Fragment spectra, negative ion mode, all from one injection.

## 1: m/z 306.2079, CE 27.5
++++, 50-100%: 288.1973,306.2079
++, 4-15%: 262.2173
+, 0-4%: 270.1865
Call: C18H28NO3-; most likely C18H29NO3 as [M-H]-. No structure assigned.
Annotated peaks: 262.2173 = C17H28NO- (loss of CO2) | 288.1973 = C18H26NO2- (loss of H2O) | 306.2079 = C18H28NO3- (precursor)
Possible structures for C18H29NO3 [M-H]- (probability): 12-(4-hydroxyanilino)dodecanoic acid, O=C(O)CCCCCCCCCCCNc1ccc(O)cc1 (0.11) | CC1CC(NC(=O)C2C3CCC(C3)C2C(=O)O)CC(C)(C)C1 (0.06) | something else (0.83)

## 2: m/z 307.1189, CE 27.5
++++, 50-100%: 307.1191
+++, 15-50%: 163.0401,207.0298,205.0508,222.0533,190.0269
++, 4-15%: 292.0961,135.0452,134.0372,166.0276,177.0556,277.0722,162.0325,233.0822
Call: Ion formula C16H19O6-; adduct and structure open.
Annotated peaks: 134.0372 = C8H6O2-• | 135.0452 = C8H7O2- | 162.0325 = C9H6O3-• | 163.0401 = C9H7O3- | 166.0276 = C8H6O4-• | 177.0556 = C10H9O3- | 190.0269 = C10H6O4-• | 205.0508 = C11H9O4- | 207.0298 = C10H7O5- | 222.0533 = C11H10O5-• | 233.0822 = C13H13O4- (loss of C3H6O2) | 277.0722 = C14H13O6- (loss of C2H6) | 292.0961 = C15H16O6-• | 307.1191 = C16H19O6- (precursor)

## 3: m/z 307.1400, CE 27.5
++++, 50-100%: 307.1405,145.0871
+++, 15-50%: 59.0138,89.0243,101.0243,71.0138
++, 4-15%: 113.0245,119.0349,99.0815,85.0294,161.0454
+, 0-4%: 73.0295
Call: C13H23O8-; most likely C13H24O8 as [M-H]-. No structure assigned.
Annotated peaks: 59.0138 = C2H3O2- | 71.0138 = C3H3O2- | 73.0295 = C3H5O2- | 85.0294 = C4H5O2- | 89.0243 = C3H5O3- | 99.0815 = C6H11O- | 101.0243 = C4H5O3- | 113.0245 = C5H5O3- | 119.0349 = C4H7O4- | 145.0871 = C7H13O3- | 161.0454 = C6H9O5- | 307.1405 = C13H23O8- (precursor)

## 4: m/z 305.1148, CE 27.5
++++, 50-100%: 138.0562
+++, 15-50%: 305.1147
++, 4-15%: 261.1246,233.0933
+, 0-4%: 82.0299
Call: C15H17N2O5-; most likely C15H18N2O5 as [M-H]-. No structure assigned.
Annotated peaks: 138.0562 = C7H8NO2- | 233.0933 = C12H13N2O3- (loss of C3H4O2) | 261.1246 = C14H17N2O3- (loss of CO2) | 305.1147 = C15H17N2O5- (precursor)

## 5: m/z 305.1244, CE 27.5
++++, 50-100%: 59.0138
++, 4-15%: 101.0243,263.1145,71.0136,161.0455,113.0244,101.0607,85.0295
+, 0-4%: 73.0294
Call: Ion formula C13H21O8-; adduct and structure open.
Annotated peaks: 59.0138 = C2H3O2- | 71.0136 = C3H3O2- | 85.0295 = C4H5O2- | 101.0243 = C4H5O3- | 101.0607 = C5H9O2- | 113.0244 = C5H5O3- | 161.0455 = C6H9O5- | 263.1145 = C11H19O7- (loss of C2H2O)

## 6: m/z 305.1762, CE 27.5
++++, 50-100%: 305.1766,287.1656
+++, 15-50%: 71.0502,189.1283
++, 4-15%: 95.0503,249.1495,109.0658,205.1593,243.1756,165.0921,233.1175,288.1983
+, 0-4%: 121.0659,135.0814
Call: C18H25O4-; most likely C18H26O4 as [M-H]-. No structure assigned.
Annotated peaks: 71.0502 = C4H7O- | 95.0503 = C6H7O- | 109.0658 = C7H9O- | 121.0659 = C8H9O- | 135.0814 = C9H11O- | 165.0921 = C10H13O2- | 189.1283 = C13H17O- | 205.1593 = C14H21O- | 233.1175 = C14H17O3- (loss of C4H8O) | 243.1756 = C17H23O- (loss of CH2O3) | 249.1495 = C15H21O3- (loss of C3H4O) | 287.1656 = C18H23O3- (loss of H2O) | 305.1766 = C18H25O4- (precursor)
Possible structures for C18H26O4 [M-H]- (probability): CCC(O)C=CC1C(=O)C=CC1CC=CCCCCC(=O)O (0.09) | CCC(=O)C=CC1=C(CCCCCCCC(=O)O)C(=O)CC1 (in silico) (0.05) | something else (0.86)

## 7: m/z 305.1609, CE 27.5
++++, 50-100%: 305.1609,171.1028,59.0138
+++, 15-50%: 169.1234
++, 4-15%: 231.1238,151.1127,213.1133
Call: Ion formula C14H25O7-; adduct and structure open.
Annotated peaks: 59.0138 = C2H3O2- | 151.1127 = C10H15O- | 169.1234 = C10H17O2- | 171.1028 = C9H15O3- | 213.1133 = C11H17O4- (loss of C3H8O3) | 231.1238 = C11H19O5- (loss of C3H6O2) | 305.1609 = C14H25O7- (precursor)

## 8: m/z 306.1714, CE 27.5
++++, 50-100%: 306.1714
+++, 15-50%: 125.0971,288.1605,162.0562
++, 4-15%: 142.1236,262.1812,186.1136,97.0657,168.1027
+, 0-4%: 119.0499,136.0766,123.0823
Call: Ion formula C17H24NO4-; adduct and structure open.
Annotated peaks: 97.0657 = C6H9O- | 119.0499 = C8H7O- | 125.0971 = C8H13O- | 136.0766 = C8H10NO- | 142.1236 = C8H16NO- | 162.0562 = C9H8NO2- | 168.1027 = C9H14NO2- | 186.1136 = C9H16NO3- | 262.1812 = C16H24NO2- (loss of CO2) | 288.1605 = C17H22NO3- (loss of H2O) | 306.1714 = C17H24NO4- (precursor)

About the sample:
Source given for the study: Coptis chinensis
Instrument: Q Exactive
Dataset: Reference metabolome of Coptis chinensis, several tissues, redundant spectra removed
